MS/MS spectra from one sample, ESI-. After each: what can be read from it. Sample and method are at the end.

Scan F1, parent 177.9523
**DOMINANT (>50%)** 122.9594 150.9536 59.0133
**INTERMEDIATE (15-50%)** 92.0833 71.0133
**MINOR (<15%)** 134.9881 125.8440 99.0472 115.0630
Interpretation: Not annotated. Eluted at 585 s. CE 40.

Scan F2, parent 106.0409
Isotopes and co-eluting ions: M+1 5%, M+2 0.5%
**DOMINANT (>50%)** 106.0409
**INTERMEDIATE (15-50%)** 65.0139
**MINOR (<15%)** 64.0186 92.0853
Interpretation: Ion C5H4N3-, likely [M-H]- of C5H5N3; structure open. Confidence 0.98. Eluted at 586 s. CE 40.
Chance of each structure for C5H5N3 [M-H]-: 2-(1-aminoethylidene)propanedinitrile, CC(N)=C(C#N)C#N, p=6%; CC(CC#N)=NC#N (in silico), p=5%; none of these, p=89%
Peaks: 64.0186 = C4H2N-; 65.0139 = C3HN2-; 106.0409 = C5H4N3- (precursor)

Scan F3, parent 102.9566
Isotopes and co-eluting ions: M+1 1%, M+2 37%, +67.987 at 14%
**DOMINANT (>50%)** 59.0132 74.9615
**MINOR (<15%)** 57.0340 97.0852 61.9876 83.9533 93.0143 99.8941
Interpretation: Unknown. Eluted at 590 s. CE 40.

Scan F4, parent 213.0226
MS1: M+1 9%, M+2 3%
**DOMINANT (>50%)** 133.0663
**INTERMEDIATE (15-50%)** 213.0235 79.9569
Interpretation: Ion C9H9O4S-, likely [M-H]- of C9H10O4S; structure open. Confidence 1.00. Eluted at 593 s. CE 40.
Chance of each structure for C9H10O4S [M-H]-: (4-prop-1-enylphenyl) hydrogen sulfate, CC=Cc1ccc(OS(=O)(=O)O)cc1 (in silico), p=13%; none of these, p=87%
Peaks: 133.0663 = C9H9O-; 213.0235 = C9H9O4S- (precursor)

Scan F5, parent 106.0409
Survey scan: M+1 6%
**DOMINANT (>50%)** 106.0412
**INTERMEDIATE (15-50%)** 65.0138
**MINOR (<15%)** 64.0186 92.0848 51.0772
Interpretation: Ion C5H4N3-, likely [M-H]- of C5H5N3; structure open. Confidence 0.98. Eluted at 597 s. CE 40.
Chance of each structure for C5H5N3 [M-H]-: 2-(1-aminoethylidene)propanedinitrile, CC(N)=C(C#N)C#N, p=6%; CC(CC#N)=NC#N (in silico), p=5%; none of these, p=89%
Peaks: 64.0186 = C4H2N-; 65.0138 = C3HN2-; 106.0412 = C5H4N3- (precursor)

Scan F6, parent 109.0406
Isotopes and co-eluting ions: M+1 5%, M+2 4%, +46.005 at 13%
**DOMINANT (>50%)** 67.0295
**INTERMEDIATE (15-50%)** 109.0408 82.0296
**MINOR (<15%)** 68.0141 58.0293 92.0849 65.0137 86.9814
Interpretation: Ion C5H5N2O-, likely [M-H]- of C5H6N2O; structure open. Confidence 0.99. Eluted at 599 s. CE 40.
Chance of each structure for C5H6N2O [M-H]-: N-[(Z)-2-cyanoethenyl]acetamide, CC(=O)NC=CC#N, p=43%; N-(1-cyanoethenyl)acetamide, C=C(C#N)NC(C)=O, p=8%; none of these, p=49%
Peaks: 65.0137 = C3HN2-; 67.0295 = C3H3N2-; 68.0141 = C3H2NO-; 82.0296 = C4H4NO-; 109.0408 = C5H5N2O- (precursor)

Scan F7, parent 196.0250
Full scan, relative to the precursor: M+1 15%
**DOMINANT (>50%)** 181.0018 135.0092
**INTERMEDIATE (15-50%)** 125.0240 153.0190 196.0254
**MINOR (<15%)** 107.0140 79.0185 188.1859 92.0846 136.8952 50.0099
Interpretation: Ion C8H6NO5-, likely [M-H]- of C8H7NO5; structure open. Confidence 1.00. Eluted at 607 s. CE 40.
Chance of each structure for C8H7NO5 [M-H]-: 5-Nitrovanillin, COc1cc(C=O)cc([N+](=O)[O-])c1O, p=57%; none of these, p=43%
Peaks: 79.0185 = C5H3O-; 125.0240 = C6H5O3-; 153.0190 = C7H5O4-; 196.0254 = C8H6NO5- (precursor)

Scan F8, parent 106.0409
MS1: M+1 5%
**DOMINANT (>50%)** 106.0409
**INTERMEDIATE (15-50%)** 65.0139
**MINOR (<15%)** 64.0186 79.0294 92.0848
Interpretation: Ion C5H4N3-, likely [M-H]- of C5H5N3; structure open. Confidence 0.98. Eluted at 607 s. CE 40.
Chance of each structure for C5H5N3 [M-H]-: 2-(1-aminoethylidene)propanedinitrile, CC(N)=C(C#N)C#N, p=6%; CC(CC#N)=NC#N (in silico), p=5%; none of these, p=89%
Peaks: 64.0186 = C4H2N-; 65.0139 = C3HN2-; 79.0294 = C4H3N2-; 106.0409 = C5H4N3- (precursor)

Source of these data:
Organism or sample type: Canis lupus familiaris
MS platform: Thermo Q Exactive Orbitrap
Study design: Serum metabolomes of diabetic dogs were compared with breed-matched healthy control dogs to test whether they resemble human type 1 diabetes. Untargeted LC-MS was run in positive and negative ion modes.
Material: serum
Sample: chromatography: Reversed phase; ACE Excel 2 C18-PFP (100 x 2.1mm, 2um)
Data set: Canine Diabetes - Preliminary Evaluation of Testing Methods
